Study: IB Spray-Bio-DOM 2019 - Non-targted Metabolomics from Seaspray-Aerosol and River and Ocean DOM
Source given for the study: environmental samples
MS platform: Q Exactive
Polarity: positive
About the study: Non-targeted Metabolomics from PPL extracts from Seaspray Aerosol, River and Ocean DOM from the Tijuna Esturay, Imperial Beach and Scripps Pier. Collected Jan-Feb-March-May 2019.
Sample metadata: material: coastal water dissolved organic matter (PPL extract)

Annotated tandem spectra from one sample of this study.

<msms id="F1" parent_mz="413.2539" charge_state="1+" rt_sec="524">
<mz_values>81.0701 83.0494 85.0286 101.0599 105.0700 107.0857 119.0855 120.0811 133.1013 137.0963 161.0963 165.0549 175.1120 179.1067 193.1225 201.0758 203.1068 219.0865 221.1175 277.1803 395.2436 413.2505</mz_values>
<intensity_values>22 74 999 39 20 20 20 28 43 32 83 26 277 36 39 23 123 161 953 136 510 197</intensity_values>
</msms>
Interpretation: Best ion formula, uncertain: C22H37O7+. Confidence 0.80.
Peak assignments: 413.2505 = precursor; 395.2436 = C22H35O6+ (loss of H2O); 277.1803 = C17H25O3+; 221.1175 = C13H17O3+; 219.0865 = C9H15O6+; 203.1068 = C13H15O2+; 175.1120 = C12H15O+; 161.0963 = C11H13O+; 133.1013 = C10H13+; 85.0286 = C4H5O2+; 83.0494 = C5H7O+

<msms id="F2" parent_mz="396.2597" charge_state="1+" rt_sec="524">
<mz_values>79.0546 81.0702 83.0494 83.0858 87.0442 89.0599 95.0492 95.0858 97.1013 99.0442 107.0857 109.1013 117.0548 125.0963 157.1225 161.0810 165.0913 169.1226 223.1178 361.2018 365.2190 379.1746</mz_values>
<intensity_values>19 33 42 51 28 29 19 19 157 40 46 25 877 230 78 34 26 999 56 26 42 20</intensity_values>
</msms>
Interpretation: Ion C18H38NO8+, likely [M+NH4]+ of C18H34O8; structure open. Confidence 0.93.
Peak assignments: 223.1178 = C9H19O6+; 169.1226 = C10H17O2+; 157.1225 = C9H17O2+; 125.0963 = C8H13O+; 117.0548 = C5H9O3+; 107.0857 = C8H11+; 97.1013 = C7H13+; 83.0858 = C6H11+; 83.0494 = C5H7O+

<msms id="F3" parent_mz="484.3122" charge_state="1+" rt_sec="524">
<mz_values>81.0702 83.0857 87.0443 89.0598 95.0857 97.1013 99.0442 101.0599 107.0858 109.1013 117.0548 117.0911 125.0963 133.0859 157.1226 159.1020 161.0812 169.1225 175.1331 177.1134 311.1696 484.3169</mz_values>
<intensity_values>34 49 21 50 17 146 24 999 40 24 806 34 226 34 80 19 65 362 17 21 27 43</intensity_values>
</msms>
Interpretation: Ion C22H46NO10+, likely [M+NH4]+ of C22H42O10; structure open. Confidence 0.97.
Peak assignments: 484.3169 = precursor; 169.1225 = C10H17O2+; 161.0812 = C7H13O4+; 157.1226 = C9H17O2+; 125.0963 = C8H13O+; 117.0548 = C5H9O3+; 107.0858 = C8H11+; 101.0599 = C5H9O2+; 97.1013 = C7H13+; 89.0598 = C4H9O2+; 83.0857 = C6H11+

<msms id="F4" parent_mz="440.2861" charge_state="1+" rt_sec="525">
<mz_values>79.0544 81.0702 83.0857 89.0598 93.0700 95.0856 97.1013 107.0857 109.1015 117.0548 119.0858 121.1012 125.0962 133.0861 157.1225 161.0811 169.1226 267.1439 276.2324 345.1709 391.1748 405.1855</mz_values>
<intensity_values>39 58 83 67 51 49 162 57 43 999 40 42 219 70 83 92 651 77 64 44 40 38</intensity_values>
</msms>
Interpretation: Ion C20H42NO9+, likely [M+NH4]+ of C20H38O9; structure open. Confidence 0.95.
Peak assignments: 276.2324 = C18H30NO+; 267.1439 = C11H23O7+; 169.1226 = C10H17O2+; 161.0811 = C7H13O4+; 157.1225 = C9H17O2+; 133.0861 = C6H13O3+; 125.0962 = C8H13O+; 121.1012 = C9H13+; 117.0548 = C5H9O3+; 109.1015 = C8H13+; 107.0857 = C8H11+; 97.1013 = C7H13+; 95.0856 = C7H11+; 93.0700 = C7H9+; 89.0598 = C4H9O2+; 83.0857 = C6H11+; 81.0702 = C6H9+

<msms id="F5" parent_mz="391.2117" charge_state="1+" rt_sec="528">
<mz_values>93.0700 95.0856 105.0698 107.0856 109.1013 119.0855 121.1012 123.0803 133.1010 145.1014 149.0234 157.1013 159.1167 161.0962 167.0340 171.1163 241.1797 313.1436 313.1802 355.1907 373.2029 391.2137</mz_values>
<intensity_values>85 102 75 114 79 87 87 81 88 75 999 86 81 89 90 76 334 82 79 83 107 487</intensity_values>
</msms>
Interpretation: Ion formula C22H31O6+; adduct and structure open. Confidence 1.00.
Peak assignments: 391.2137 = precursor; 355.1907 = C22H27O4+ (loss of 2 H2O); 313.1802 = C20H25O3+ (loss of C2H6O3); 313.1436 = C19H21O4+ (loss of C3H10O2); 241.1797 = C14H25O3+; 171.1163 = C13H15+; 167.0340 = C8H7O4+; 161.0962 = C11H13O+; 159.1167 = C12H15+; 157.1013 = C12H13+; 149.0234 = C8H5O3+; 145.1014 = C11H13+; 133.1010 = C10H13+; 123.0803 = C8H11O+; 121.1012 = C9H13+; 119.0855 = C9H11+; 109.1013 = C8H13+; 107.0856 = C8H11+; 105.0698 = C8H9+; 95.0856 = C7H11+; 93.0700 = C7H9+

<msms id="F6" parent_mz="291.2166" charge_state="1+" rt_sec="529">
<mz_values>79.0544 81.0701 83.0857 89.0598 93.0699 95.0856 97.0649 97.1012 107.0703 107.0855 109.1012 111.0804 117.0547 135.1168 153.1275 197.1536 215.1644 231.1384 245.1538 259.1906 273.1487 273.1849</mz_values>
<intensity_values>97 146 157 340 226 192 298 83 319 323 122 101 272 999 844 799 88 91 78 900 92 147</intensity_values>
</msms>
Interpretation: Ion C15H31O5+, likely [M+H]+ of C15H30O5; structure open. Likely class: Fatty Acyls. Confidence 0.99.
Peak assignments: 259.1906 = C14H27O4+ (loss of CH4O); 215.1644 = C12H23O3+ (loss of C3H8O2); 197.1536 = C12H21O2+ (loss of C3H10O3); 153.1275 = C10H17O+; 135.1168 = C10H15+; 117.0547 = C5H9O3+; 111.0804 = C7H11O+; 109.1012 = C8H13+; 107.0855 = C8H11+; 107.0703 = C4H11O3+; 97.1012 = C7H13+; 97.0649 = C6H9O+; 95.0856 = C7H11+; 93.0699 = C7H9+; 89.0598 = C4H9O2+; 83.0857 = C6H11+; 81.0701 = C6H9+; 79.0544 = C6H7+

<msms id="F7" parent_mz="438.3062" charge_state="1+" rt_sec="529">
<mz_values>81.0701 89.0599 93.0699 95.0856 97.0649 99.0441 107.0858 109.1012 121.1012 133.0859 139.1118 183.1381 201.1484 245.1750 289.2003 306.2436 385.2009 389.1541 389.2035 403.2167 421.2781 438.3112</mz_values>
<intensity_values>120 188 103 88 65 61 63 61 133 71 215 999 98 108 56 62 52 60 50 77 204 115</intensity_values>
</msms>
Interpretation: Ion C21H44NO8+, likely [M+NH4]+ of C21H40O8; structure open. Confidence 0.87.
Peak assignments: 438.3112 = precursor; 306.2436 = C19H32NO2+; 289.2003 = C15H29O5+; 245.1750 = C13H25O4+; 201.1484 = C11H21O3+; 183.1381 = C11H19O2+; 139.1118 = C9H15O+; 133.0859 = C6H13O3+; 121.1012 = C9H13+; 109.1012 = C8H13+; 107.0858 = C8H11+; 99.0441 = C5H7O2+; 97.0649 = C6H9O+; 95.0856 = C7H11+; 93.0699 = C7H9+; 89.0599 = C4H9O2+; 81.0701 = C6H9+

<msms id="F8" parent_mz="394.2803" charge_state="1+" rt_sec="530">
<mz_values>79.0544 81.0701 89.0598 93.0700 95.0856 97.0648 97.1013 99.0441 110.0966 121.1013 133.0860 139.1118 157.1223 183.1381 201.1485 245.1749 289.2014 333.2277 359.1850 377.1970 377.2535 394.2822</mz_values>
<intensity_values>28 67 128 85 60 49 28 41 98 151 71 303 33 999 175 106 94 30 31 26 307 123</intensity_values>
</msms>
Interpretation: Best ion formula, uncertain: C19H40NO7+. Confidence 0.88.
Peak assignments: 394.2822 = precursor; 377.2535 = C19H37O7+ (loss of NH3); 289.2014 = C15H29O5+; 245.1749 = C13H25O4+; 201.1485 = C11H21O3+; 183.1381 = C11H19O2+; 139.1118 = C9H15O+; 133.0860 = C6H13O3+; 121.1013 = C9H13+; 99.0441 = C5H7O2+; 97.0648 = C6H9O+; 95.0856 = C7H11+; 93.0700 = C7H9+; 89.0598 = C4H9O2+; 81.0701 = C6H9+

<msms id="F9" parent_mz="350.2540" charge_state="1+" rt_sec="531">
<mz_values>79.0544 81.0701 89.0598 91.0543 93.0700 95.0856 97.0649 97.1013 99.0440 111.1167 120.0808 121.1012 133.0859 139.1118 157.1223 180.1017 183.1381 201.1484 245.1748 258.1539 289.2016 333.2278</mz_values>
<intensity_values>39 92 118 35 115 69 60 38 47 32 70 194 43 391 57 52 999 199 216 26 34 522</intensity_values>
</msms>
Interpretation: Ion C17H36NO6+, likely [M+NH4]+ of C17H32O6; structure open. Confidence 0.87.
Peak assignments: 333.2278 = C17H33O6+ (loss of NH3); 245.1748 = C13H25O4+; 201.1484 = C11H21O3+; 183.1381 = C11H19O2+; 180.1017 = C10H14NO2+; 157.1223 = C9H17O2+; 139.1118 = C9H15O+; 133.0859 = C6H13O3+; 121.1012 = C9H13+; 99.0440 = C5H7O2+; 97.0649 = C6H9O+; 95.0856 = C7H11+; 93.0700 = C7H9+; 89.0598 = C4H9O2+; 81.0701 = C6H9+

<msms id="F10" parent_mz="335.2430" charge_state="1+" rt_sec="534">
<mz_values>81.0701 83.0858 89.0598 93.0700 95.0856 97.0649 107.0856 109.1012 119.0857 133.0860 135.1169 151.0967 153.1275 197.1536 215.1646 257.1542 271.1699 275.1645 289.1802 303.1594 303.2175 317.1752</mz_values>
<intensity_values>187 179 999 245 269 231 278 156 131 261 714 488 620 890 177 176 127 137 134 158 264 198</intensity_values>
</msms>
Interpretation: Ion C17H35O6+, likely [M+H]+ of C17H34O6; structure open. Confidence 0.99.
Peak assignments: 303.2175 = C16H31O5+ (loss of CH4O); 215.1646 = C12H23O3+; 153.1275 = C10H17O+; 151.0967 = C6H15O4+; 135.1169 = C10H15+; 133.0860 = C6H13O3+; 119.0857 = C9H11+; 109.1012 = C8H13+; 107.0856 = C8H11+; 97.0649 = C6H9O+; 95.0856 = C7H11+; 93.0700 = C7H9+; 89.0598 = C4H9O2+; 83.0858 = C6H11+; 81.0701 = C6H9+

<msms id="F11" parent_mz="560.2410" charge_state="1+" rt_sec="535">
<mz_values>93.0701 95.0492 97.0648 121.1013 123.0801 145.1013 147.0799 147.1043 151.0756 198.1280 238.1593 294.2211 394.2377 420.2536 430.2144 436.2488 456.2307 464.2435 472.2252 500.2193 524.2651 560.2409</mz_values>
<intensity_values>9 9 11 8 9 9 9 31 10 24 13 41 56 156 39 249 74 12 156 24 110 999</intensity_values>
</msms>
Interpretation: Unassigned.

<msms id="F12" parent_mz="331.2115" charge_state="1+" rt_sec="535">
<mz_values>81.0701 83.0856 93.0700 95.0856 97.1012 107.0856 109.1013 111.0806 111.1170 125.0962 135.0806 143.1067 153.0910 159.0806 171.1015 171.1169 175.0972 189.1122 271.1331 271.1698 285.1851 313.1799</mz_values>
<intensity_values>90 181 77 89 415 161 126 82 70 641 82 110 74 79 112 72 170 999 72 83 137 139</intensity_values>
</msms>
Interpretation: Ion C17H31O6+, likely [M+H]+ of C17H30O6; structure open. Confidence 0.98.
Peak assignments: 189.1122 = C9H17O4+; 175.0972 = C8H15O4+; 171.1169 = C13H15+; 171.1015 = C9H15O3+; 159.0806 = C11H11O+; 153.0910 = C9H13O2+; 143.1067 = C8H15O2+; 135.0806 = C9H11O+; 125.0962 = C8H13O+; 111.1170 = C8H15+; 111.0806 = C7H11O+; 109.1013 = C8H13+; 107.0856 = C8H11+; 97.1012 = C7H13+; 95.0856 = C7H11+; 93.0700 = C7H9+; 83.0856 = C6H11+; 81.0701 = C6H9+

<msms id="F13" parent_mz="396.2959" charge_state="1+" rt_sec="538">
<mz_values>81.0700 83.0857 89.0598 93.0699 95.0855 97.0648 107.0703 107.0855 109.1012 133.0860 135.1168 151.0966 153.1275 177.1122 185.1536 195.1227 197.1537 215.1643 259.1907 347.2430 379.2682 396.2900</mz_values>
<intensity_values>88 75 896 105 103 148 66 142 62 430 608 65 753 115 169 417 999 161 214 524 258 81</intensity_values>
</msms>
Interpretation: Ion C19H42NO7+, likely [M+NH4]+ of C19H38O7; structure open. Likely class: Fatty Acyls. Confidence 1.00.
Peak assignments: 379.2682 = C19H39O7+ (loss of NH3); 347.2430 = C18H35O6+ (loss of CH7NO); 215.1643 = C12H23O3+; 197.1537 = C12H21O2+; 195.1227 = C8H19O5+; 185.1536 = C11H21O2+; 177.1122 = C8H17O4+; 153.1275 = C10H17O+; 151.0966 = C6H15O4+; 135.1168 = C10H15+; 133.0860 = C6H13O3+; 109.1012 = C8H13+; 107.0855 = C8H11+; 107.0703 = C4H11O3+; 97.0648 = C6H9O+; 95.0855 = C7H11+; 93.0699 = C7H9+; 89.0598 = C4H9O2+; 83.0857 = C6H11+; 81.0700 = C6H9+
Structure candidates for C19H38O7 [M+NH4]+, most likely first: 0.10 COC(=O)CCCCCCCCCOCCOCCOCCOCCO (in silico); 0.90 none of these

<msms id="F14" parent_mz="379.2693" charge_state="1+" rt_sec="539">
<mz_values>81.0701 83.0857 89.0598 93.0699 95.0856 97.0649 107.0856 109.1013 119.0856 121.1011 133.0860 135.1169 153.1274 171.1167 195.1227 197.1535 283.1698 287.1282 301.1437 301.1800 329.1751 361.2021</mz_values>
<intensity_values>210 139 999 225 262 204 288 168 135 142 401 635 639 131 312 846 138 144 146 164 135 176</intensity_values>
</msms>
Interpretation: Ion formula C19H39O7+; adduct and structure open. This ion alone may not settle the call. Confidence 0.95.
Peak assignments: 197.1535 = C12H21O2+; 195.1227 = C8H19O5+; 171.1167 = C13H15+; 153.1274 = C10H17O+; 135.1169 = C10H15+; 133.0860 = C6H13O3+; 121.1011 = C9H13+; 119.0856 = C9H11+; 109.1013 = C8H13+; 107.0856 = C8H11+; 97.0649 = C6H9O+; 95.0856 = C7H11+; 93.0699 = C7H9+; 89.0598 = C4H9O2+; 83.0857 = C6H11+; 81.0701 = C6H9+

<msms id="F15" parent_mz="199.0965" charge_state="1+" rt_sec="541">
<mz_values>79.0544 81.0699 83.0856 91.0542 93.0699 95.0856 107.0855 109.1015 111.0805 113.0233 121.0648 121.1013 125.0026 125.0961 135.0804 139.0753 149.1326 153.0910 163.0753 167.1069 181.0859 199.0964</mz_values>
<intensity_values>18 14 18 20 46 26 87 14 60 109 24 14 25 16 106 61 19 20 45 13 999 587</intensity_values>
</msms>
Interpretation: Ion formula C10H15O4+; adduct and structure open. Confidence 1.00.
Peak assignments: 199.0964 = precursor; 181.0859 = C10H13O3+ (loss of H2O); 163.0753 = C10H11O2+ (loss of 2 H2O); 139.0753 = C8H11O2+ (loss of C2H4O2); 135.0804 = C9H11O+ (loss of CH2O2 + H2O); 113.0233 = C5H5O3+ (loss of C5H10O); 111.0805 = C7H11O+ (loss of C3H4O3); 107.0855 = C8H11+ (loss of C2H4O4); 93.0699 = C7H9+

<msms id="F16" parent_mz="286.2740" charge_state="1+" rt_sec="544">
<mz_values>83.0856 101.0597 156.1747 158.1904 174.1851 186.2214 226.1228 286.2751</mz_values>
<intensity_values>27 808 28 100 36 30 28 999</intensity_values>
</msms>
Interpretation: Ion C17H36NO2+, likely [M]+ of C17H36NO2; structure open. Likely class: Fatty Acyls. Confidence 0.81.
Peak assignments: 286.2751 = precursor; 174.1851 = C10H24NO+; 158.1904 = C10H24N+; 101.0597 = C5H9O2+
Structure candidates for C17H36NO2 [M]+, most likely first: 0.19 CCCCCCCCCC[N+](C)(C)CCCCC(=O)O (in silico); 0.81 none of these

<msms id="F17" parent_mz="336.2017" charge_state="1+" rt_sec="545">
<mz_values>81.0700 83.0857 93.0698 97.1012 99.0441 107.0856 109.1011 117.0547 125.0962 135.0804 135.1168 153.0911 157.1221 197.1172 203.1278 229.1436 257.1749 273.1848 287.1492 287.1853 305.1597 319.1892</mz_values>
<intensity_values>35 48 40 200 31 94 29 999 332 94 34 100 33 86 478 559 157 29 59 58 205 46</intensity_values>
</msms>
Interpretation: Ion C15H30NO7+, likely [M+NH4]+ of C15H26O7; structure open. Confidence 0.97.
Peak assignments: 305.1597 = C14H25O7+ (loss of CH5N); 287.1492 = C14H23O6+ (loss of CH7NO); 257.1749 = C14H25O4+ (loss of CH5NO3); 229.1436 = C12H21O4+; 203.1278 = C10H19O4+; 153.0911 = C9H13O2+; 135.0804 = C9H11O+; 125.0962 = C8H13O+; 117.0547 = C5H9O3+; 107.0856 = C8H11+; 97.1012 = C7H13+; 93.0698 = C7H9+; 83.0857 = C6H11+

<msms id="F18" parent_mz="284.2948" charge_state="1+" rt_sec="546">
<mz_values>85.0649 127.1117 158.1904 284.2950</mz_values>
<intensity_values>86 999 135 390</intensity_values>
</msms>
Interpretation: Ion formula C18H38NO+; adduct and structure open. Confidence 0.99.
Peak assignments: 284.2950 = precursor; 158.1904 = C10H24N+; 127.1117 = C8H15O+; 85.0649 = C5H9O+

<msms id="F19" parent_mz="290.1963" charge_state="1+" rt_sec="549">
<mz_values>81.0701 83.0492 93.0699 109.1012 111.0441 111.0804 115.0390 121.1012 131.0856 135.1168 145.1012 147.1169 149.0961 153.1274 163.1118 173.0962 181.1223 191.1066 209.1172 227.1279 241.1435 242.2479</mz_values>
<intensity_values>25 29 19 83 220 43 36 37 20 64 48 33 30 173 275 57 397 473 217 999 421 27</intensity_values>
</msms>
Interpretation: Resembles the [M+NH4]+ spectrum of 4-Oxododecanedioic acid (O=C(O)CCCCCCCC(=O)CCC(=O)O, m/z 262.1649); the precursor differs by +C2H4. Ion C14H28NO5+, neutral C14H24O5. The formula is firmer than the structure.
Peak assignments: 227.1279 = C12H19O4+ (loss of C2H9NO); 209.1172 = C12H17O3+ (loss of C2H11NO2); 191.1066 = C12H15O2+ (loss of C2H13NO3); 181.1223 = C11H17O2+; 173.0962 = C12H13O+; 163.1118 = C11H15O+; 153.1274 = C10H17O+; 149.0961 = C10H13O+; 147.1169 = C11H15+; 145.1012 = C11H13+; 135.1168 = C10H15+; 121.1012 = C9H13+; 111.0804 = C7H11O+; 111.0441 = C6H7O2+; 109.1012 = C8H13+; 93.0699 = C7H9+; 83.0492 = C5H7O+

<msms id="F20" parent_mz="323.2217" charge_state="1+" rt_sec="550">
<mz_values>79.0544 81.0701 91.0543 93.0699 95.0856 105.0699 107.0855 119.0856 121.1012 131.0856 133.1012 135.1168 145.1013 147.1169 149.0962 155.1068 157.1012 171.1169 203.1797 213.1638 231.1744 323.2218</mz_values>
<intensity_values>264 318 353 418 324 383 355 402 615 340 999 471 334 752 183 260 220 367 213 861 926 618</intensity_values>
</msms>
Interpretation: Ion formula C19H31O4+; adduct and structure open. Confidence 1.00.
Peak assignments: 323.2218 = precursor; 231.1744 = C16H23O+ (loss of C3H8O3); 213.1638 = C16H21+; 203.1797 = C15H23+; 171.1169 = C13H15+; 157.1012 = C12H13+; 155.1068 = C9H15O2+; 149.0962 = C10H13O+; 147.1169 = C11H15+; 145.1013 = C11H13+; 135.1168 = C10H15+; 133.1012 = C10H13+; 131.0856 = C10H11+; 121.1012 = C9H13+; 119.0856 = C9H11+; 107.0855 = C8H11+; 105.0699 = C8H9+; 95.0856 = C7H11+; 93.0699 = C7H9+; 91.0543 = C7H7+; 81.0701 = C6H9+; 79.0544 = C6H7+

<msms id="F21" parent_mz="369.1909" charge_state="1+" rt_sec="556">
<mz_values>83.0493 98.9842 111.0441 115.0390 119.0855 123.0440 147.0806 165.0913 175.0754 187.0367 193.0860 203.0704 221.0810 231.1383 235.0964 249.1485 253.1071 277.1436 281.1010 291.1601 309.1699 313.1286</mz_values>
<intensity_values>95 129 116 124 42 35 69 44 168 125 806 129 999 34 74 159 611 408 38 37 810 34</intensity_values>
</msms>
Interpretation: Ion C19H29O7+, likely [M+H]+ of C19H28O7; structure open. Confidence 0.94.
Peak assignments: 309.1699 = C17H25O5+ (loss of C2H4O2); 277.1436 = C16H21O4+ (loss of C3H8O3); 253.1071 = C13H17O5+; 249.1485 = C15H21O3+; 235.0964 = C13H15O4+; 221.0810 = C12H13O4+; 193.0860 = C11H13O3+; 175.0754 = C11H11O2+; 165.0913 = C10H13O2+; 147.0806 = C10H11O+; 119.0855 = C9H11+; 115.0390 = C5H7O3+; 111.0441 = C6H7O2+; 83.0493 = C5H7O+

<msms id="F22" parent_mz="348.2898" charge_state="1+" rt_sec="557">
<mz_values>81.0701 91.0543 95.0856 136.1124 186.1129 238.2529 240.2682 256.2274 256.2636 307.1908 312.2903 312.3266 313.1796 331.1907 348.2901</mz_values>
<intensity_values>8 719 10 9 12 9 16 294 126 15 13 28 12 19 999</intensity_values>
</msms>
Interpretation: Ion formula C22H38NO2+; adduct and structure open. Confidence 1.00.
Peak assignments: 348.2901 = precursor; 256.2636 = C16H34NO+ (loss of C6H4O); 256.2274 = C15H30NO2+ (loss of C7H8); 91.0543 = C7H7+

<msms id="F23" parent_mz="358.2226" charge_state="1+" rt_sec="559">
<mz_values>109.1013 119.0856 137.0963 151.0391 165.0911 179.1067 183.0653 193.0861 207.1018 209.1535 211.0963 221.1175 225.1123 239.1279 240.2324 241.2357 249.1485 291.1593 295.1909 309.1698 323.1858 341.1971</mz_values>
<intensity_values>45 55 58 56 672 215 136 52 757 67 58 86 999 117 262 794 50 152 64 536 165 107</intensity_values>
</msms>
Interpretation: Ion formula C18H32NO6+; adduct and structure open. Confidence 1.00.
Peak assignments: 341.1971 = C18H29O6+ (loss of NH3); 323.1858 = C18H27O5+ (loss of H2O + NH3); 309.1698 = C17H25O5+ (loss of CH7NO); 295.1909 = C17H27O4+ (loss of CH5NO2); 291.1593 = C17H23O4+ (loss of CH9NO2); 249.1485 = C15H21O3+; 240.2324 = C15H30NO+; 239.1279 = C13H19O4+; 225.1123 = C12H17O4+; 211.0963 = C11H15O4+; 209.1535 = C13H21O2+; 193.0861 = C11H13O3+; 183.0653 = C9H11O4+; 179.1067 = C11H15O2+; 165.0911 = C10H13O2+; 151.0391 = C8H7O3+; 137.0963 = C9H13O+; 119.0856 = C9H11+; 109.1013 = C8H13+

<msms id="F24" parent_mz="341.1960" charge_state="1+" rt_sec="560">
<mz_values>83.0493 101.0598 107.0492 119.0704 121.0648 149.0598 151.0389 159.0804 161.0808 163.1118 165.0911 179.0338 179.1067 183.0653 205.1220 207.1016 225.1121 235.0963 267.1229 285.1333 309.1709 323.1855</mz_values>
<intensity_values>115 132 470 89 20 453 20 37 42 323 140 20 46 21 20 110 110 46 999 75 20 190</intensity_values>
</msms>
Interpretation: Ion formula C18H29O6+; adduct and structure open. Confidence 0.98.
Peak assignments: 323.1855 = C18H27O5+ (loss of H2O); 285.1333 = C14H21O6+ (loss of C4H8); 267.1229 = C14H19O5+ (loss of C4H10O); 225.1121 = C12H17O4+; 207.1016 = C12H15O3+; 179.1067 = C11H15O2+; 165.0911 = C10H13O2+; 163.1118 = C11H15O+; 161.0808 = C7H13O4+; 149.0598 = C9H9O2+; 119.0704 = C5H11O3+; 107.0492 = C7H7O+; 101.0598 = C5H9O2+; 83.0493 = C5H7O+

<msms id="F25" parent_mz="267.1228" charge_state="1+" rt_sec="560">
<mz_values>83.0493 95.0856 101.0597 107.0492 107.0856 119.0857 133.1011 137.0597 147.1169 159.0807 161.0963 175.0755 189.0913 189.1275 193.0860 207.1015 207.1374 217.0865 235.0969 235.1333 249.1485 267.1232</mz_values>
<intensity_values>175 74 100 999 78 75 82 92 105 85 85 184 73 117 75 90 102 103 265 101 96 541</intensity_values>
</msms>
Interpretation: Ion formula C14H19O5+; adduct and structure open. Confidence 0.99.
Peak assignments: 267.1232 = precursor; 235.0969 = C13H15O4+ (loss of CH4O); 217.0865 = C13H13O3+ (loss of CH6O2); 207.1015 = C12H15O3+ (loss of C2H4O2); 193.0860 = C11H13O3+ (loss of C3H6O2); 189.1275 = C13H17O+ (loss of CH2O4); 189.0913 = C12H13O2+ (loss of C2H6O3); 175.0755 = C11H11O2+ (loss of C3H8O3); 161.0963 = C11H13O+; 159.0807 = C11H11O+; 147.1169 = C11H15+; 137.0597 = C8H9O2+; 133.1011 = C10H13+; 119.0857 = C9H11+; 107.0856 = C8H11+; 107.0492 = C7H7O+; 101.0597 = C5H9O2+; 95.0856 = C7H11+; 83.0493 = C5H7O+
